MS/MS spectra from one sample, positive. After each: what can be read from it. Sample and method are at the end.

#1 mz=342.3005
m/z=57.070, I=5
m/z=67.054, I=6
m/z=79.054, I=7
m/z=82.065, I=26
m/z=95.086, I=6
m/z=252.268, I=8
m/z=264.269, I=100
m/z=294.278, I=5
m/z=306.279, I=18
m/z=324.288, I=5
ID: [M+H]+ of C20H39NO3. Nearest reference: Cer 18:1;O2/2:0; the fit is partial. Double-bond positions are not determined. tR 480 s.
Peak assignments: 57.070 C4H9+ | 67.054 C5H7+ | 79.054 C6H7+ | 82.065 C5H8N+ | 95.086 C7H11+ | 252.268 C17H34N+ (loss of C3H6O3) | 264.269 C18H34N+ (loss of C2H6O3) | 294.278 C19H36NO+ (loss of CH4O2) | 306.279 C20H36NO+ (loss of 2 H2O)

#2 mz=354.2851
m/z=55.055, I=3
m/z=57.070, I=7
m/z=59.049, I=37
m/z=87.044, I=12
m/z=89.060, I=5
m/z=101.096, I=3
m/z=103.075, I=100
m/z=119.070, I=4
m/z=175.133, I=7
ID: C17H40NO6+; most likely C17H36O6 as [M+NH4]+. No structure assigned. Likely class: Organooxygen compounds. (p = 0.95). tR 421 s.
Possible structures for C17H36O6 [M+NH4]+ (probability): CCCCOCCOCCOCOCCOCCOCCCC 42% | not listed 58%
Peak assignments: 57.070 C4H9+ | 59.049 C3H7O+ | 87.044 C4H7O2+ | 89.060 C4H9O2+ | 103.075 C5H11O2+ | 119.070 C5H11O3+ | 175.133 C9H19O3+

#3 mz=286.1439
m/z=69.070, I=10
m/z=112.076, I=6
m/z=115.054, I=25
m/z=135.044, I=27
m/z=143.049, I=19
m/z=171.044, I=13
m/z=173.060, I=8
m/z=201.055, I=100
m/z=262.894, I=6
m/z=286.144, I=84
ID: [M+H]+, C17H19NO3, O=C(C=CC=Cc1ccc2c(c1)OCO2)N1CCCCC1, Piperine [level 2]. tR 380 s.
Peak assignments: 69.070 C5H9+ | 112.076 C6H10NO+ | 115.054 C9H7+ | 135.044 C8H7O2+ | 143.049 C10H7O+ | 171.044 C11H7O2+ | 173.060 C11H9O2+ | 201.055 C12H9O3+ (loss of C5H11N) | 286.144 C17H20NO3+ (precursor)

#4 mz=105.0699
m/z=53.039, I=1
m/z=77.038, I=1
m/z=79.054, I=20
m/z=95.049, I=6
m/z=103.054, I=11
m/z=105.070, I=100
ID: Composition C8H9+; not identified further. (p = 1.00). tR 373 s.
Peak assignments: 53.039 C4H5+ (loss of C4H4) | 77.038 C6H5+ (loss of C2H4) | 79.054 C6H7+ (loss of C2H2) | 105.070 C8H9+ (precursor)

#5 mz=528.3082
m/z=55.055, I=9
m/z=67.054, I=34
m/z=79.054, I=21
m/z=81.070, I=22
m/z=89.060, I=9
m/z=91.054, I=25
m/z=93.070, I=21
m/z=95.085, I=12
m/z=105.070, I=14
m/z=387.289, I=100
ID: [M+H]+ of LPE 22:5, C27H46NO7P (rule-based lipid annotation). The chain is known only by its carbons and double bonds. tR 439 s.
Peak assignments: 55.055 C4H7+ | 67.054 C5H7+ | 79.054 C6H7+ | 81.070 C6H9+ | 91.054 C7H7+ | 93.070 C7H9+ | 95.085 C7H11+ | 105.070 C8H9+ | 387.289 C25H39O3+

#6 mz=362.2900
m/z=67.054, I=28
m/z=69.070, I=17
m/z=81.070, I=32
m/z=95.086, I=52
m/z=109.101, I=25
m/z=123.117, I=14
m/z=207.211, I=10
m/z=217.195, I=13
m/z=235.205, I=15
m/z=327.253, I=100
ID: C19H40NO5+; most likely C19H36O5 as [M+NH4]+. No structure assigned. (p = 0.98). tR 442 s.
Peak assignments: 67.054 C5H7+ | 69.070 C5H9+ | 81.070 C6H9+ | 95.086 C7H11+ | 109.101 C8H13+ | 123.117 C9H15+ | 217.195 C16H25+ | 235.205 C16H27O+ | 327.253 C19H35O4+ (loss of H2O + NH3)

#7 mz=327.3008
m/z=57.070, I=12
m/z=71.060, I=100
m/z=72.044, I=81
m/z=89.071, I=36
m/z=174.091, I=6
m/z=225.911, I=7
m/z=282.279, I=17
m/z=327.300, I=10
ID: C19H39N2O2+; most likely C19H38N2O2 as [M+H]+. No structure assigned. (p = 0.94). tR 491 s.
Possible structures for C19H38N2O2 [M+H]+ (probability): CCCCCCCCCCCCCCCC(=O)NCCNC=O (in silico) 7% | N-(3-amino-3-oxopropyl)hexadecanamide, CCCCCCCCCCCCCCCC(=O)NCCC(N)=O 4% | not listed 89%
Peak assignments: 57.070 C4H9+ | 71.060 C3H7N2+ | 72.044 C3H6NO+ | 89.071 C3H9N2O+ | 282.279 C18H36NO+ (loss of CH3NO) | 327.300 C19H39N2O2+ (precursor)

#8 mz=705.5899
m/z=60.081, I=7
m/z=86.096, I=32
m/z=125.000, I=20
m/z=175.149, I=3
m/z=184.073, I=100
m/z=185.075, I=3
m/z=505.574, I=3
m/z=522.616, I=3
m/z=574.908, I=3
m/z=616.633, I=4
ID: Lipid: SM 34:0;O2 (C39H81N2O6P, [M+H]+). tR 440 s.
Peak assignments: 60.081 C3H10N+ | 86.096 C5H12N+ | 125.000 C2H6O4P+ | 184.073 C5H15NO4P+

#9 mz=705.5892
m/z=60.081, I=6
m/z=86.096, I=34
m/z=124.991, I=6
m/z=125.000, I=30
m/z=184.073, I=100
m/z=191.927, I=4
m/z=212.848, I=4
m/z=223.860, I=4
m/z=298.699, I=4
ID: Lipid: SM 34:0;O2 (C39H81N2O6P, [M+H]+). Only the total of carbons and double bonds is known. tR 406 s.
Peak assignments: 60.081 C3H10N+ | 86.096 C5H12N+ | 125.000 C2H6O4P+ | 184.073 C5H15NO4P+

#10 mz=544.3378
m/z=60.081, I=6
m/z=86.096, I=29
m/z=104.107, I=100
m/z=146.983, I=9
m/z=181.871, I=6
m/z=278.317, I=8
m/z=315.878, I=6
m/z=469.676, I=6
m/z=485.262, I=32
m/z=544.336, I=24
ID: C26H52NNaO7P+; most likely C26H52NO7P as [M+Na]+. No structure assigned. (p = 0.97). tR 464 s.
Peak assignments: 60.081 C3H10N+ | 86.096 C5H12N+ | 104.107 C5H14NO+ | 146.983 C2H5NaO4P+ | 544.336 C26H52NNaO7P+ (precursor)

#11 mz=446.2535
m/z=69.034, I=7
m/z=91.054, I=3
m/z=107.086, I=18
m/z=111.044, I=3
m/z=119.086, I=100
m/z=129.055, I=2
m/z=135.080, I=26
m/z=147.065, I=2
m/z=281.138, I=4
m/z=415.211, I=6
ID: C25H36NO6+; most likely C25H32O6 as [M+NH4]+. No structure assigned. (p = 0.90). tR 398 s.
Possible structures for C25H32O6 [M+NH4]+ (probability): Cc1ccc(C2OC(C(O)CO)C3OC(c4ccc(C)c(C)c4)OC(C)C3O2)cc1C 13% | Cc1ccc(C2OC3COC(c4ccc(C(C)C)cc4)OC3C(C(O)CO)O2)cc1C 9% | Cc1ccc(C2OCC3OC(c4ccc(C(C)C)cc4)OC(C(O)CO)C3O2)cc1C 5% | not listed 73%
Peak assignments: 69.034 C4H5O+ | 107.086 C8H11+ | 119.086 C9H11+ | 135.080 C9H11O+ | 415.211 C24H31O6+ (loss of CH5N)

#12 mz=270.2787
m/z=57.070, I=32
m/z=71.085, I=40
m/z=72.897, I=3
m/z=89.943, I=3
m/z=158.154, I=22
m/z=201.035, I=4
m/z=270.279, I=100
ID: C17H36NO+; most likely C17H35NO as [M+H]+. No structure assigned. (p = 0.97). tR 517 s.
Possible structures for C17H35NO [M+H]+ (probability): N,N-bis(2-ethylhexyl)formamide, CCCCC(CC)CN(C=O)CC(CC)CCCC 28% | N,N-dioctylformamide, CCCCCCCCN(C=O)CCCCCCCC 6% | N-octylnonanamide, CCCCCCCCNC(=O)CCCCCCCC 4% | not listed 62%
Peak assignments: 57.070 C4H9+ | 71.085 C5H11+ | 158.154 C9H20NO+ | 270.279 C17H36NO+ (precursor)

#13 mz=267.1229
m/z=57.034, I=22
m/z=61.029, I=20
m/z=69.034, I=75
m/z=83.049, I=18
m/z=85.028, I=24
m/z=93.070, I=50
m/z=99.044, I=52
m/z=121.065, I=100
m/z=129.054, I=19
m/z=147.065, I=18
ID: Composition C14H19O5+; not identified further. (p = 1.00). tR 372 s.
Possible structures for C14H20O6 [M+H-H2O]+ (probability): Cc1ccc(C2OC(CO)C(O)C(C(O)CO)O2)cc1 6% | Cc1ccc(C2OCC(O)C(C(O)C(O)CO)O2)cc1 6% | not listed 88%
Peak assignments: 57.034 C3H5O+ | 61.029 C2H5O2+ | 69.034 C4H5O+ | 83.049 C5H7O+ | 85.028 C4H5O2+ | 93.070 C7H9+ | 99.044 C5H7O2+ | 121.065 C8H9O+ | 129.054 C6H9O3+ | 147.065 C6H11O4+

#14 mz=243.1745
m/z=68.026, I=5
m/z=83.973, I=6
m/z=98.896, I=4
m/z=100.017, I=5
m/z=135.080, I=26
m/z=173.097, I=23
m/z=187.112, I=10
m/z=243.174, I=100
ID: Composition C17H23O+; not identified further. (p = 1.00). tR 453 s.
Peak assignments: 135.080 C9H11O+ | 173.097 C12H13O+ (loss of C5H10) | 187.112 C13H15O+ (loss of C4H8) | 243.174 C17H23O+ (precursor)

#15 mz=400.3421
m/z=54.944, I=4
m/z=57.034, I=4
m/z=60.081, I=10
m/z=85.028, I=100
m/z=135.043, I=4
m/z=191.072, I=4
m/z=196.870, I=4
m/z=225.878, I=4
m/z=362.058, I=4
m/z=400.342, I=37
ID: Composition C23H46NO4+; not identified further. (p = 0.99). tR 427 s.
Peak assignments: 57.034 C3H5O+ | 60.081 C3H10N+ | 85.028 C4H5O2+ | 400.342 C23H46NO4+ (precursor)

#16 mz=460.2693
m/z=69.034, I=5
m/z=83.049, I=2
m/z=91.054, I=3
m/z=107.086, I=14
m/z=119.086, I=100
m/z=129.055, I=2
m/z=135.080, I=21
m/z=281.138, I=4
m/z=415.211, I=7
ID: The ion is best explained as C26H38NO6+. tR 397 s.
Peak assignments: 69.034 C4H5O+ | 107.086 C8H11+ | 119.086 C9H11+ | 135.080 C9H11O+ | 415.211 C24H31O6+ (loss of C2H7N)

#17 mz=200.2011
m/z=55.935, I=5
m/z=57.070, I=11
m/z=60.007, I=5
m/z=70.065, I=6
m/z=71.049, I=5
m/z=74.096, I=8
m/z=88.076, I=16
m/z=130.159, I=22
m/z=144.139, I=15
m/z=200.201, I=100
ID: C12H26NO+; most likely C12H25NO as [M+H]+. No structure assigned. (p = 0.98). tR 425 s.
Possible structures for C12H25NO [M+H]+ (probability): N,N-dibutylbutanamide, CCCCN(CCCC)C(=O)CCC 47% | not listed 53%
Peak assignments: 57.070 C4H9+ | 70.065 C4H8N+ | 71.049 C4H7O+ | 74.096 C4H12N+ | 88.076 C4H10NO+ | 130.159 C8H20N+ (loss of C4H6O) | 144.139 C8H18NO+ (loss of C4H8) | 200.201 C12H26NO+ (precursor)

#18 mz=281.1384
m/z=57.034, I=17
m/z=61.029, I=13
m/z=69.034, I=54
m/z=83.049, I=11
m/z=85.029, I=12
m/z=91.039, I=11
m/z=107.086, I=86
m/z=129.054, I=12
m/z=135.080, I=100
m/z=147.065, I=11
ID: Composition C15H21O5+; not identified further. (p = 1.00). tR 398 s.
Possible structures for C15H22O6 [M+H-H2O]+ (probability): Cc1ccc(C2OC(CO)C(O)C(C(O)CO)O2)cc1C 27% | Cc1ccc(C2OCC(O)C(C(O)C(O)CO)O2)cc1C 9% | Cc1ccc(C2OCC(O)C(C(O)C(O)CO)O2)c(C)c1 7% | not listed 57%
Peak assignments: 57.034 C3H5O+ | 61.029 C2H5O2+ | 69.034 C4H5O+ | 83.049 C5H7O+ | 85.029 C4H5O2+ | 91.039 C3H7O3+ | 107.086 C8H11+ | 129.054 C6H9O3+ | 135.080 C9H11O+ | 147.065 C6H11O4+

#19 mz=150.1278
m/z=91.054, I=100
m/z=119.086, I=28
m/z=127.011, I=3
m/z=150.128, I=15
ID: Composition C10H16N+; not identified further. (p = 1.00). tR 418 s.
Peak assignments: 91.054 C7H7+ (loss of C3H9N) | 119.086 C9H11+ (loss of CH5N) | 150.128 C10H16N+ (precursor)

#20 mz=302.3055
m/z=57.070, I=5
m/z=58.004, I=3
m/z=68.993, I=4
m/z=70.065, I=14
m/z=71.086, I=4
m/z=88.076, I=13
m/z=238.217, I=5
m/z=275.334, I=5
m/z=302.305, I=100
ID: Composition C18H40NO2+; not identified further. (p = 1.00). tR 388 s.
Peak assignments: 57.070 C4H9+ | 70.065 C4H8N+ | 71.086 C5H11+ | 88.076 C4H10NO+ | 302.305 C18H40NO2+ (precursor)

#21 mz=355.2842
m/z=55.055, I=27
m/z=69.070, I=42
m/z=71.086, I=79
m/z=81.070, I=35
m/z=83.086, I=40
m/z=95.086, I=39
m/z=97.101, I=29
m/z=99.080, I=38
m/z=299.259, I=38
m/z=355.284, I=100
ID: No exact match. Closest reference: MG 16:1 ([M+H-H2O]+ 311.2581), shifted by +44.0262 (+C2H4O). (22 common, 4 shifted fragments) That gives C21H39O4+. Treat the relationship as a lead only. tR 458 s.
Peak assignments: 55.055 C4H7+ | 69.070 C5H9+ | 71.086 C5H11+ | 81.070 C6H9+ | 83.086 C6H11+ | 95.086 C7H11+ | 97.101 C7H13+ | 99.080 C6H11O+ | 355.284 C21H39O4+ (precursor)

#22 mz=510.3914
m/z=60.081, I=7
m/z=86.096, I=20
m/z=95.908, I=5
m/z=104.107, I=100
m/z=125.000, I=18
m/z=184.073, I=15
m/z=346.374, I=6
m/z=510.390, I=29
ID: Lipid LPC O-18:0 (C26H56NO6P, [M+H]+), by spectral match. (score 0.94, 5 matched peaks). tR 503 s.
Peak assignments: 60.081 C3H10N+ | 86.096 C5H12N+ | 104.107 C5H14NO+ | 125.000 C2H6O4P+ | 184.073 C5H15NO4P+ | 510.390 C26H57NO6P+ (precursor)

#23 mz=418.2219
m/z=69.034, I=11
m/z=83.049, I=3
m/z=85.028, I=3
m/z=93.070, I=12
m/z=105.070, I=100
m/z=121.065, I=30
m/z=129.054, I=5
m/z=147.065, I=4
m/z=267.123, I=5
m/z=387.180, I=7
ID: Best formula C22H29N5O2 as [M+Na]+; not identified further. tR 372 s.
Peak assignments: 69.034 C4H5O+ | 93.070 C7H9+ | 105.070 C8H9+ | 121.065 C8H9O+ | 267.123 C15H15N4O+ | 387.180 C21H24N4NaO2+ (loss of CH5N)

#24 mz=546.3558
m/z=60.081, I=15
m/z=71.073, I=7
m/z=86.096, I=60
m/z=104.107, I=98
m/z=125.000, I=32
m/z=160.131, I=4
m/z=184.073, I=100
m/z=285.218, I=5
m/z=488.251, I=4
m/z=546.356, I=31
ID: Fragments are those of a lysophosphatidylcholine. Mass fits LPC 20:3, C28H52NO7P, as [M+H]+. tR 452 s.
Peak assignments: 60.081 C3H10N+ | 86.096 C5H12N+ | 104.107 C5H14NO+ | 125.000 C2H6O4P+ | 184.073 C5H15NO4P+ | 546.356 C28H53NO7P+ (precursor)

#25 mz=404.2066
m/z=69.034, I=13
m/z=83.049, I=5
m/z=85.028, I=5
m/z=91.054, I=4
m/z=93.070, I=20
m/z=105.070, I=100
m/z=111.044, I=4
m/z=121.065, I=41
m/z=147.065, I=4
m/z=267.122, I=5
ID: C22H30NO6+; most likely C22H26O6 as [M+NH4]+. No structure assigned. (p = 0.97). tR 374 s.
Possible structures for C22H26O6 [M+NH4]+ (probability): Cc1ccc(C2OC3COC(c4ccc(C)cc4)OC3C(C(O)CO)O2)cc1 47% | Cc1ccc(C2OCC(C(O)C(O)C3COC(c4ccc(C)cc4)O3)O2)cc1 9% | Cc1ccccc1C1OC2COC(c3ccccc3C)OC2C(C(O)CO)O1 4% | Cc1ccc(C2OCC(C3OC(c4ccc(C)cc4)OC3C(O)CO)O2)cc1 3% | not listed 37%
Peak assignments: 69.034 C4H5O+ | 83.049 C5H7O+ | 85.028 C4H5O2+ | 93.070 C7H9+ | 105.070 C8H9+ | 121.065 C8H9O+ | 147.065 C6H11O4+ | 267.122 C14H19O5+

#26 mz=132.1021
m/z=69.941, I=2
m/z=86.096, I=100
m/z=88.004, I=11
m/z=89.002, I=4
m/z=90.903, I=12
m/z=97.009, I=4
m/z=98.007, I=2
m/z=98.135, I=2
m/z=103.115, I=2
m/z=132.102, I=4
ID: C6H14NO2+; most likely C6H13NO2 as [M+H]+. No structure assigned. (p = 0.98). tR 420 s.
Possible structures for C6H13NO2 [M+H]+ (probability): Leucine, CC(C)CC(N)C(=O)O 13% | Isoleucine, CCC(C)C(N)C(=O)O 6% | Norleucine, CCCCC(N)C(=O)O 4% | not listed 77%
Peak assignments: 86.096 C5H12N+ (loss of CH2O2) | 132.102 C6H14NO2+ (precursor)

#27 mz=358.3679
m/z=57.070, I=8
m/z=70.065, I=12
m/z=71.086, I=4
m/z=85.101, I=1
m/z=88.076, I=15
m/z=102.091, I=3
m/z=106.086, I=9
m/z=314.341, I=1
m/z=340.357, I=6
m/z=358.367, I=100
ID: Composition C22H48NO2+; not identified further. (p = 1.00). tR 438 s.
Peak assignments: 57.070 C4H9+ | 71.086 C5H11+ | 85.101 C6H13+ | 314.341 C20H44NO+ (loss of C2H4O) | 340.357 C22H46NO+ (loss of H2O) | 358.367 C22H48NO2+ (precursor)

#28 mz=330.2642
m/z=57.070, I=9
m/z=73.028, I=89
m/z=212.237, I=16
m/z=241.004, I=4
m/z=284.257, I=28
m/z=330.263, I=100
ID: Composition C18H36NO4+; not identified further. (p = 0.99). tR 378 s.
Peak assignments: 57.070 C4H9+ | 73.028 C3H5O2+ | 212.237 C14H30N+ | 284.257 C17H34NO2+ (loss of CH2O2) | 330.263 C18H36NO4+ (precursor)

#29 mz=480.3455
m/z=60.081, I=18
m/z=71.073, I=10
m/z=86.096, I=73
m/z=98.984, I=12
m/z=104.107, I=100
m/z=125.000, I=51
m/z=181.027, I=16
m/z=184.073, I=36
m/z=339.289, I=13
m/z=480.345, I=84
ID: Composition C24H51NO6P+; not identified further. Likely class: Glycerophospholipids. (p = 1.00). tR 465 s.
Peak assignments: 60.081 C3H10N+ | 86.096 C5H12N+ | 98.984 H4O4P+ | 104.107 C5H14NO+ | 125.000 C2H6O4P+ | 181.027 C5H10O5P+ | 184.073 C5H15NO4P+ | 339.289 C21H39O3+ | 480.345 C24H51NO6P+ (precursor)

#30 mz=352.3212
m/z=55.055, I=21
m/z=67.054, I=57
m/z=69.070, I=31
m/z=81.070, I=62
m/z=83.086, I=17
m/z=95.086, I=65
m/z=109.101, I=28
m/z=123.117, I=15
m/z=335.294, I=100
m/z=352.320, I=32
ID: Composition C22H42NO2+; not identified further. (p = 0.99). tR 498 s.
Peak assignments: 55.055 C4H7+ | 67.054 C5H7+ | 69.070 C5H9+ | 81.070 C6H9+ | 83.086 C6H11+ | 95.086 C7H11+ | 109.101 C8H13+ | 123.117 C9H15+ | 335.294 C22H39O2+ (loss of NH3) | 352.320 C22H42NO2+ (precursor)

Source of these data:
Source: Homo sapiens
Mass spectrometer: Q Exactive
This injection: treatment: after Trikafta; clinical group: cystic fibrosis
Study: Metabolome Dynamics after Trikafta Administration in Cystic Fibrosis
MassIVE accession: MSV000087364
